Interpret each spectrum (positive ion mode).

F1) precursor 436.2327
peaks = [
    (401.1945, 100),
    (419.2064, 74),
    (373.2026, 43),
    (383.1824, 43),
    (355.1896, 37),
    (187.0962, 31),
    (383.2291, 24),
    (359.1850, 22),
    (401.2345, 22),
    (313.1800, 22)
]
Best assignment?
Ion formula C23H34NO7+; adduct and structure open. Estimated probability 0.99. RT = 491 s.
Fragment ions: m/z 419.2064 C23H31O7+ loss of NH3; m/z 401.1945 C23H29O6+ loss of H2O + NH3; m/z 383.2291 C20H33NO6+•; m/z 359.1850 C21H27O5+ loss of C2H7NO2; m/z 355.1896 C22H27O4+ loss of CH7NO3; m/z 313.1800 C20H25O3+; m/z 187.0962 C9H15O4+

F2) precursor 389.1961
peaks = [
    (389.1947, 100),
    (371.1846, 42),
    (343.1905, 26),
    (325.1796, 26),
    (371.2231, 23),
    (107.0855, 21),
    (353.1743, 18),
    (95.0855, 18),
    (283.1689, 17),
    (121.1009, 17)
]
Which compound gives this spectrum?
Ion formula C22H29O6+; adduct and structure open. Estimated probability 0.99. RT = 495 s.
Fragment ions: m/z 389.1947 precursor; m/z 371.1846 C22H27O5+ loss of H2O; m/z 353.1743 C22H25O4+ loss of 2 H2O; m/z 343.1905 C21H27O4+ loss of CH2O2; m/z 325.1796 C21H25O3+ loss of CH2O2 + H2O; m/z 283.1689 C19H23O2+; m/z 121.1009 C9H13+; m/z 107.0855 C8H11+; m/z 95.0855 C7H11+

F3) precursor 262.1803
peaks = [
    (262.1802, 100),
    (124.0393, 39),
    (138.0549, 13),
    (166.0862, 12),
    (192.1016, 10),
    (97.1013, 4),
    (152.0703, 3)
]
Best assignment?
Ion C16H24NO2+, likely [M+H]+ of C16H23NO2; structure open. Estimated probability 0.92. RT = 495 s.
Fragment ions: m/z 262.1802 precursor; m/z 192.1016 C11H14NO2+ loss of C5H10; m/z 166.0862 C9H12NO2+ loss of C7H12; m/z 152.0703 C8H10NO2+; m/z 138.0549 C7H8NO2+; m/z 124.0393 C6H6NO2+; m/z 97.1013 C7H13+
Possible structures for C16H23NO2 [M+H]+ (probability): C=CC1(C)CC(C)CC(C)C1c1c(O)cc[nH]c1=O 32%; deoxy-PF1140, CC1CC(C)C2c3c(ccnc3O)OC(C)C2(C)C1 22%; Hypocrellutin B, CC1CC(C)C2c3c(cc[nH]c3=O)OC(C)(C1)C2C 5%; CC=C(C)CC(C)CC(C)=Cc1c(O)cc[nH]c1=O 5%; something else 36%

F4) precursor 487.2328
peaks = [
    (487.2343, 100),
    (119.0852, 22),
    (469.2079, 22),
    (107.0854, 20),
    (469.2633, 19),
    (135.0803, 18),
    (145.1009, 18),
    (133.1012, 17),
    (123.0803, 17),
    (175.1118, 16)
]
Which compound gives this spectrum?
Ion formula C27H35O8+; adduct and structure open. Estimated probability 0.98. RT = 497 s.
Fragment ions: m/z 487.2343 precursor; m/z 175.1118 C12H15O+; m/z 145.1009 C11H13+; m/z 135.0803 C9H11O+; m/z 133.1012 C10H13+; m/z 123.0803 C8H11O+; m/z 119.0852 C9H11+; m/z 107.0854 C8H11+

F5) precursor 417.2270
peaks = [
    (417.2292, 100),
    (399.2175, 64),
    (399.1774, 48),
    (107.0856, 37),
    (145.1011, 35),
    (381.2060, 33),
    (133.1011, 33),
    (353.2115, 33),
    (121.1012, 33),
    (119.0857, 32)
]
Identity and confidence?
Ion formula C24H33O6+; adduct and structure open. Estimated probability 1.00. RT = 498 s.
Fragment ions: m/z 417.2292 precursor; m/z 399.2175 C24H31O5+ loss of H2O; m/z 381.2060 C24H29O4+ loss of 2 H2O; m/z 353.2115 C23H29O3+ loss of CH2O2 + H2O; m/z 145.1011 C11H13+; m/z 133.1011 C10H13+; m/z 121.1012 C9H13+; m/z 119.0857 C9H11+; m/z 107.0856 C8H11+

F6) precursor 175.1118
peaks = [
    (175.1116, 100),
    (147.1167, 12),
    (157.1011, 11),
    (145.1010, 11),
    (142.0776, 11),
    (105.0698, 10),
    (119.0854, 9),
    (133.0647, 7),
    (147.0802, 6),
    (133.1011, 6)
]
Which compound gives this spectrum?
Ion formula C12H15O+; adduct and structure open. Estimated probability 1.00. RT = 501 s.
Fragment ions: m/z 175.1116 precursor; m/z 157.1011 C12H13+ loss of H2O; m/z 147.1167 C11H15+ loss of CO; m/z 147.0802 C10H11O+ loss of C2H4; m/z 145.1010 C11H13+ loss of CH2O; m/z 142.0776 C11H10+•; m/z 133.1011 C10H13+ loss of C2H2O; m/z 133.0647 C9H9O+ loss of C3H6; m/z 119.0854 C9H11+ loss of C3H4O; m/z 105.0698 C8H9+ loss of C4H6O

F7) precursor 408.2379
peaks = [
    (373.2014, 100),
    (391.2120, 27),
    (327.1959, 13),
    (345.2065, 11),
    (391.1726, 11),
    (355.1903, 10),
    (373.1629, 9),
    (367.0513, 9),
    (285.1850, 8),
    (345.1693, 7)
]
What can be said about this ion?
Ion C22H34NO6+, likely [M+NH4]+ of C22H30O6; structure open. Estimated probability 0.99. RT = 508 s.
Fragment ions: m/z 391.2120 C22H31O6+ loss of NH3; m/z 373.2014 C22H29O5+ loss of H2O + NH3; m/z 355.1903 C22H27O4+ loss of 2 H2O + NH3; m/z 345.2065 C21H29O4+ loss of CH5NO2; m/z 345.1693 C20H25O5+ loss of C2H9NO; m/z 327.1959 C21H27O3+ loss of CH7NO3; m/z 285.1850 C19H25O2+

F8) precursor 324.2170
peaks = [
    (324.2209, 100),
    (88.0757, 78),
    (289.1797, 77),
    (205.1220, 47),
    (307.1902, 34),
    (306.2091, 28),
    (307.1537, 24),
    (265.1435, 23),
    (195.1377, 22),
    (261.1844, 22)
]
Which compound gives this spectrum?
No confident match or formula. RT = 508 s

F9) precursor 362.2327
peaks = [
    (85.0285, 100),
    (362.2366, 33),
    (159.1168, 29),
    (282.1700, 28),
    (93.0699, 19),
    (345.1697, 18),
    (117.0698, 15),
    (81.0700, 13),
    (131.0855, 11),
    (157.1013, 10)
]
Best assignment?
Ion formula C21H32NO4+; adduct and structure open. Estimated probability 1.00. RT = 510 s.
Fragment ions: m/z 362.2366 precursor; m/z 282.1700 C15H24NO4+ loss of C6H8; m/z 159.1168 C12H15+; m/z 157.1013 C12H13+; m/z 131.0855 C10H11+; m/z 117.0698 C9H9+; m/z 93.0699 C7H9+; m/z 85.0285 C4H5O2+; m/z 81.0700 C6H9+

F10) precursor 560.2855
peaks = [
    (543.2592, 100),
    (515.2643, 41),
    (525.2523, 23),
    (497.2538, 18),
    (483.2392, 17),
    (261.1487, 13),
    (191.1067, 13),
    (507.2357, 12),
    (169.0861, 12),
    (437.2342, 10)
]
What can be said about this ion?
Ion C30H42NO9+, likely [M+NH4]+ of C30H38O9; structure open. Estimated probability 0.98. RT = 510 s.
Fragment ions: m/z 543.2592 C30H39O9+ loss of NH3; m/z 515.2643 C29H39O8+ loss of CH3NO; m/z 497.2538 C29H37O7+ loss of CH5NO2; m/z 261.1487 C16H21O3+; m/z 191.1067 C12H15O2+; m/z 169.0861 C9H13O3+

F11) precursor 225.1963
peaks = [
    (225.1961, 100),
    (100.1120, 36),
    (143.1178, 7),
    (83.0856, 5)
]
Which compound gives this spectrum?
Best structure, with high confidence: Dicyclohexylurea, O=C(NC1CCCCC1)NC1CCCCC1 (C13H24N2O, [M+H]+). Estimated probability 0.98. RT = 512 s.
Fragment ions: m/z 225.1961 precursor; m/z 143.1178 C7H15N2O+ from *NC(=O)NC1CCCCC1; m/z 100.1120 C6H14N+ from *NC1CCCCC1; m/z 83.0856 C6H11+ from *C1CCCCC1
Possible structures for C13H24N2O [M+H]+ (probability): Dicyclohexylurea, O=C(NC1CCCCC1)NC1CCCCC1 98%; something else 2%

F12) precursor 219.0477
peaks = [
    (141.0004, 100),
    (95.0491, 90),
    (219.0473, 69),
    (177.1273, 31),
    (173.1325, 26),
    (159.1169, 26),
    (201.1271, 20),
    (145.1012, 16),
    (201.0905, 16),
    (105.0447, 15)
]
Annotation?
Best structure, with high confidence: Diphenylsulfone, O=S(=O)(c1ccccc1)c1ccccc1 (C12H10O2S, [M+H]+). Estimated probability 0.92. RT = 513 s.
Fragment ions: m/z 219.0473 precursor; m/z 141.0004 C6H5O2S+ from *S(=O)(=O)c1ccccc1; m/z 95.0491 C6H7O+
Possible structures for C12H10O2S [M+H]+ (probability): Diphenylsulfone, O=S(=O)(c1ccccc1)c1ccccc1 92%; something else 8%

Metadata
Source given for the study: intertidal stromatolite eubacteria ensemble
MS platform: Q Exactive
Setting: stromatolite barrage pool
Method: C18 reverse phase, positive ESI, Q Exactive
Material: pool water (dissolved organic matter)
Extract: methanol (100%)
Site: S1
Title: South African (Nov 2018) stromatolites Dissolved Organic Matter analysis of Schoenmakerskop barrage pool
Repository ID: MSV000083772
